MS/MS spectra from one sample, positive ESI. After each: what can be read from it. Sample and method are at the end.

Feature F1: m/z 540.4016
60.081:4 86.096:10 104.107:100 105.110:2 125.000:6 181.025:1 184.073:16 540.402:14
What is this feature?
Composition C27H59NO7P+; not identified further. Likely class: Glycerophospholipids. Elutes at 282 s.
Fragment ions: 86.096: C5H12N+; 104.107: C5H14NO+; 125.000: C2H6O4P+; 184.073: C5H15NO4P+; 540.402: C27H59NO7P+ (precursor)

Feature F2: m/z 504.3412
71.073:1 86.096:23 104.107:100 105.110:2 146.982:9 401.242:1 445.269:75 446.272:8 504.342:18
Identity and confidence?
Composition C24H52NNaO6P+; not identified further. Likely class: Glycerophospholipids. Elutes at 264 s.
Fragment ions: 86.096: C5H12N+; 104.107: C5H14NO+; 146.982: C2H5NaO4P+; 445.269: C21H43NaO6P+ (C3H9N lost); 504.342: C24H52NNaO6P+ (precursor)

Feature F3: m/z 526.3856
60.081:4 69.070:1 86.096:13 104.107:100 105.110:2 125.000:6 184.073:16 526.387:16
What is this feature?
Composition C26H57NO7P+; not identified further. Likely class: Glycerophospholipids. Elutes at 268 s.
Fragment ions: 86.096: C5H12N+; 104.107: C5H14NO+; 125.000: C2H6O4P+; 184.073: C5H15NO4P+; 526.387: C26H57NO7P+ (precursor)

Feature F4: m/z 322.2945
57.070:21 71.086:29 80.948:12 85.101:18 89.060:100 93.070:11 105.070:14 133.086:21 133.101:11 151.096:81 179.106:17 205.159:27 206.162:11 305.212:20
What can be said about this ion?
Ion C17H40NO4+, likely [M+NH4]+ of C17H36O4; structure open. Likely class: Organooxygen compounds. Elutes at 281 s.
Fragment ions: 57.070: C4H9+; 71.086: C5H11+; 85.101: C6H13+; 93.070: C7H9+; 105.070: C8H9+; 133.101: C10H13+; 151.096: C6H15O4+
Possible structures for C17H36O4 [M+NH4]+ (probability): 2-[2-(2-undecoxyethoxy)ethoxy]ethanol, CCCCCCCCCCCOCCOCCOCCO 0.44; 2-[2-[2-(8-methyldecoxy)ethoxy]ethoxy]ethanol, CCC(C)CCCCCCCOCCOCCOCCO 0.04; other 0.52

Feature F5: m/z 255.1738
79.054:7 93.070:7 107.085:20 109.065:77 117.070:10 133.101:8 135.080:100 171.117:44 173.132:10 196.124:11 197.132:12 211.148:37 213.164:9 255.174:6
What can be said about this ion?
Composition C18H23O+; not identified further. Elutes at 284 s.
Fragment ions: 79.054: C6H7+; 93.070: C7H9+; 107.085: C8H11+; 109.065: C7H9O+; 117.070: C9H9+; 133.101: C10H13+; 135.080: C9H11O+; 171.117: C13H15+ (C5H8O lost); 173.132: C13H17+ (C5H6O lost); 196.124: C15H16+•; 197.132: C15H17+ (C3H6O lost); 211.148: C16H19+ (C2H4O lost); 213.164: C16H21+ (C2H2O lost); 255.174: C18H23O+ (precursor)

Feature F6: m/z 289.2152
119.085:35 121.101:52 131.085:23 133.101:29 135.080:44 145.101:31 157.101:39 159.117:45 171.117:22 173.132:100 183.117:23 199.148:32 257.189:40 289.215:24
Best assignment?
Composition C19H29O2+; not identified further. Elutes at 273 s.
Fragment ions: 119.085: C9H11+; 121.101: C9H13+; 131.085: C10H11+; 133.101: C10H13+; 135.080: C9H11O+; 145.101: C11H13+; 157.101: C12H13+; 159.117: C12H15+; 171.117: C13H15+; 173.132: C13H17+; 199.148: C15H19+ (C4H10O2 lost); 257.189: C18H25O+ (CH4O lost); 289.215: C19H29O2+ (precursor)

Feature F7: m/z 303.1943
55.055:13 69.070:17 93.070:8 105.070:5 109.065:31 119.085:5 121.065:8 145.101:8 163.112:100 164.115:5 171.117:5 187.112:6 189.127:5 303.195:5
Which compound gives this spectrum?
Composition C19H27O3+; not identified further. Elutes at 277 s.
Fragment ions: 55.055: C4H7+; 69.070: C5H9+; 93.070: C7H9+; 105.070: C8H9+; 109.065: C7H9O+; 119.085: C9H11+; 121.065: C8H9O+; 145.101: C11H13+; 163.112: C11H15O+; 171.117: C13H15+; 187.112: C13H15O+; 189.127: C13H17O+; 303.195: C19H27O3+ (precursor)

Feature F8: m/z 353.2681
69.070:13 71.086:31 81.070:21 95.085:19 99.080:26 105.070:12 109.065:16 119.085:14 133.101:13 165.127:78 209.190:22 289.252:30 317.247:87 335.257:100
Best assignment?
Ion C21H37O4+, likely [M+H]+ of C21H36O4; structure open. Elutes at 277 s.
Fragment ions: 69.070: C5H9+; 71.086: C5H11+; 81.070: C6H9+; 95.085: C7H11+; 99.080: C6H11O+; 105.070: C8H9+; 109.065: C7H9O+; 119.085: C9H11+; 133.101: C10H13+; 165.127: C11H17O+; 209.190: C14H25O+; 289.252: C20H33O+ (CH2O2 + H2O lost); 317.247: C21H33O2+ (2 H2O lost); 335.257: C21H35O3+ (H2O lost)

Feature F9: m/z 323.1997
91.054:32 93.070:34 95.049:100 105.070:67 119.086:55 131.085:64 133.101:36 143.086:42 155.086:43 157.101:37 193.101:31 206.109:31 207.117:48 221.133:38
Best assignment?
Composition C22H27O2+; not identified further. Elutes at 275 s.
Fragment ions: 91.054: C7H7+; 93.070: C7H9+; 95.049: C6H7O+; 105.070: C8H9+; 119.086: C9H11+; 131.085: C10H11+; 133.101: C10H13+; 143.086: C11H11+; 155.086: C12H11+; 157.101: C12H13+; 193.101: C15H13+; 206.109: C16H14+•; 207.117: C16H15+; 221.133: C17H17+

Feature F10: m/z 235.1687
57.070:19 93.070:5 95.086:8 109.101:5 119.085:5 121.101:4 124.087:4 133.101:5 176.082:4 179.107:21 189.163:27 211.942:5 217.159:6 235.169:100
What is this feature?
Composition C15H23O2+; not identified further. Elutes at 274 s.
Fragment ions: 57.070: C4H9+; 93.070: C7H9+; 95.086: C7H11+; 109.101: C8H13+; 119.085: C9H11+; 121.101: C9H13+; 133.101: C10H13+; 179.107: C11H15O2+ (C4H8 lost); 189.163: C14H21+ (CH2O2 lost); 217.159: C15H21O+ (H2O lost); 235.169: C15H23O2+ (precursor)

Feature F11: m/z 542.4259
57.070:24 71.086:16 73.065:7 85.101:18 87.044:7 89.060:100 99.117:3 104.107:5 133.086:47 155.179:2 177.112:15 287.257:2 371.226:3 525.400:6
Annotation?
Composition C27H60NO9+; not identified further. Likely class: Organooxygen compounds. Elutes at 279 s.
Fragment ions: 57.070: C4H9+; 71.086: C5H11+; 73.065: C4H9O+; 85.101: C6H13+; 87.044: C4H7O2+; 89.060: C4H9O2+; 133.086: C6H13O3+; 177.112: C8H17O4+; 525.400: C27H57O9+ (NH3 lost)

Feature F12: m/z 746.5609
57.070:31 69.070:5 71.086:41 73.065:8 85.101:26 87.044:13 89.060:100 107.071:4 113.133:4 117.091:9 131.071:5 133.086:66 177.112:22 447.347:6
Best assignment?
Ion C37H80NO13+, likely [M+NH4]+ of C37H76O13; structure open. Likely class: Organooxygen compounds. Elutes at 290 s.
Fragment ions: 57.070: C4H9+; 69.070: C5H9+; 71.086: C5H11+; 73.065: C4H9O+; 85.101: C6H13+; 87.044: C4H7O2+; 89.060: C4H9O2+; 107.071: C4H11O3+; 113.133: C8H17+; 117.091: C6H13O2+; 131.071: C6H11O3+; 133.086: C6H13O3+; 177.112: C8H17O4+
Possible structures for C37H76O13 [M+NH4]+ (probability): CCCCCCCCCCCCCOCCOCCOCCOCCOCCOCCOCCOCCOCCOCCOCCOCCO 0.30; CC(C)CCCCCCCCCCOCCOCCOCCOCCOCCOCCOCCOCCOCCOCCOCCOCCO 0.06; other 0.64

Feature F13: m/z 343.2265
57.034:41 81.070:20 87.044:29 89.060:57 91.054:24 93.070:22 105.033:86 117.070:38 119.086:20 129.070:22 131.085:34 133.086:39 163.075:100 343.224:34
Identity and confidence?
Composition C22H31O3+; not identified further. Elutes at 271 s.
Fragment ions: 57.034: C3H5O+; 81.070: C6H9+; 87.044: C4H7O2+; 91.054: C7H7+; 93.070: C7H9+; 105.033: C7H5O+; 117.070: C9H9+; 119.086: C9H11+; 129.070: C10H9+; 131.085: C10H11+; 163.075: C10H11O2+; 343.224: C22H31O3+ (precursor)

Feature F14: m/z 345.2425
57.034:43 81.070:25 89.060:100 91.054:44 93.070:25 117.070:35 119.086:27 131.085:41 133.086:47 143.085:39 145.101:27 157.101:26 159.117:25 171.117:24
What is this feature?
Composition C22H33O3+; not identified further. Elutes at 278 s.
Fragment ions: 57.034: C3H5O+; 81.070: C6H9+; 91.054: C7H7+; 93.070: C7H9+; 117.070: C9H9+; 119.086: C9H11+; 131.085: C10H11+; 143.085: C11H11+; 145.101: C11H13+; 157.101: C12H13+; 159.117: C12H15+; 171.117: C13H15+

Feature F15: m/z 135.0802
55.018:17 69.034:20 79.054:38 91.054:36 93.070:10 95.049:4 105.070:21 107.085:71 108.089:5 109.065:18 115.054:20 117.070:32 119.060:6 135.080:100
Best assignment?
Composition C9H11O+; not identified further. Possibly formed in the source. Elutes at 285 s.
Fragment ions: 55.018: C3H3O+ (C6H8 lost); 69.034: C4H5O+ (C5H6 lost); 79.054: C6H7+ (C3H4O lost); 91.054: C7H7+ (C2H4O lost); 93.070: C7H9+ (C2H2O lost); 95.049: C6H7O+ (C3H4 lost); 105.070: C8H9+ (CH2O lost); 107.085: C8H11+ (CO lost); 109.065: C7H9O+ (C2H2 lost); 117.070: C9H9+ (H2O lost); 135.080: C9H11O+ (precursor)

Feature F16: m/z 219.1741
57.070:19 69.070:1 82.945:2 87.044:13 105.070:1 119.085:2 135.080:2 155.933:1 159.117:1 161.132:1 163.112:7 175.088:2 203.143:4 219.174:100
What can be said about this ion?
Ion C15H23O+, likely [M+H]+ of C15H22O; structure open. Elutes at 274 s.
Fragment ions: 57.070: C4H9+; 69.070: C5H9+; 105.070: C8H9+; 119.085: C9H11+; 135.080: C9H11O+ (C6H12 lost); 159.117: C12H15+ (C3H8O lost); 161.132: C12H17+ (C3H6O lost); 163.112: C11H15O+ (C4H8 lost); 203.143: C14H19O+ (CH4 lost); 219.174: C15H23O+ (precursor)
Possible structures (probability): 3,5-Di-tert-butylbenzaldehyde, CC(C)(C)c1cc(C=O)cc(C(C)(C)C)c1 as [M+H]+ 0.35; 3,5-Di-tert-butyl-4-hydroxybenzyl alcohol, CC(C)(C)c1cc(CO)cc(C(C)(C)C)c1O as [M+H-H2O]+ 0.08; other 0.57

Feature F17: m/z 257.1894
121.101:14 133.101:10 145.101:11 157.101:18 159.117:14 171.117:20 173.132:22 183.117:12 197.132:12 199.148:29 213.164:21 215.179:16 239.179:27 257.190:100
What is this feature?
Composition C18H25O+; not identified further. Likely class: Prenol lipids. Elutes at 274 s.
Fragment ions: 121.101: C9H13+; 133.101: C10H13+; 145.101: C11H13+; 157.101: C12H13+; 159.117: C12H15+ (C6H10O lost); 171.117: C13H15+ (C5H10O lost); 173.132: C13H17+ (C5H8O lost); 183.117: C14H15+ (C4H10O lost); 197.132: C15H17+ (C3H8O lost); 199.148: C15H19+ (C3H6O lost); 213.164: C16H21+ (C2H4O lost); 215.179: C16H23+ (C2H2O lost); 239.179: C18H23+ (H2O lost); 257.190: C18H25O+ (precursor)

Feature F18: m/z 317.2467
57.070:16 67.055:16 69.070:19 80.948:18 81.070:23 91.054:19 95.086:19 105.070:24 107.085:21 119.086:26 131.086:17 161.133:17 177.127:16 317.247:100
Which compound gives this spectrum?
Composition C21H33O2+; not identified further. Elutes at 279 s.
Fragment ions: 57.070: C4H9+; 67.055: C5H7+; 69.070: C5H9+; 81.070: C6H9+; 91.054: C7H7+; 95.086: C7H11+; 105.070: C8H9+; 107.085: C8H11+; 119.086: C9H11+; 131.086: C10H11+; 161.133: C12H17+; 177.127: C12H17O+; 317.247: C21H33O2+ (precursor)

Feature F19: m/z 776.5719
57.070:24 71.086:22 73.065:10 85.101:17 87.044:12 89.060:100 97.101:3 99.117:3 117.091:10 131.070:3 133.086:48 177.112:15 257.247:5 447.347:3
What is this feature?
Ion C38H82NO14+, likely [M+NH4]+ of C38H78O14; structure open. Likely class: Organooxygen compounds. Elutes at 289 s.
Fragment ions: 57.070: C4H9+; 71.086: C5H11+; 73.065: C4H9O+; 85.101: C6H13+; 87.044: C4H7O2+; 89.060: C4H9O2+; 117.091: C6H13O2+; 133.086: C6H13O3+; 177.112: C8H17O4+; 257.247: C16H33O2+
Possible structures for C38H78O14 [M+NH4]+ (probability): CCCCCCCCCCCCOCCOCCOCCOCCOCCOCCOCCOCCOCCOCCOCCOCCOCCO 0.47; other 0.53

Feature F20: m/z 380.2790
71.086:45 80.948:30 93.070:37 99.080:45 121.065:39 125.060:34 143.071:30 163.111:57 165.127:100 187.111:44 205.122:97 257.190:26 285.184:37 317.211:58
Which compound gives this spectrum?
Best ion formula, uncertain: C22H38NO4+. Elutes at 272 s.
Fragment ions: 71.086: C5H11+; 93.070: C7H9+; 99.080: C6H11O+; 121.065: C8H9O+; 125.060: C7H9O2+; 143.071: C7H11O3+; 163.111: C11H15O+; 165.127: C11H17O+; 187.111: C13H15O+; 205.122: C13H17O2+; 285.184: C19H25O2+ (C3H13NO2 lost); 317.211: C20H29O3+ (C2H9NO lost)

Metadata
Source given for the study: environmental samples
Mass spectrometer: Q Exactive
Study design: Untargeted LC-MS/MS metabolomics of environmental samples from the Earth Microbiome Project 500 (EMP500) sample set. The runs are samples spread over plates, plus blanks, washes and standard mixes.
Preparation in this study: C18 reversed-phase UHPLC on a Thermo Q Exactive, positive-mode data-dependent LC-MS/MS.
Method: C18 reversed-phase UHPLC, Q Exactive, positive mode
Title: EMP 500 Metabolomics
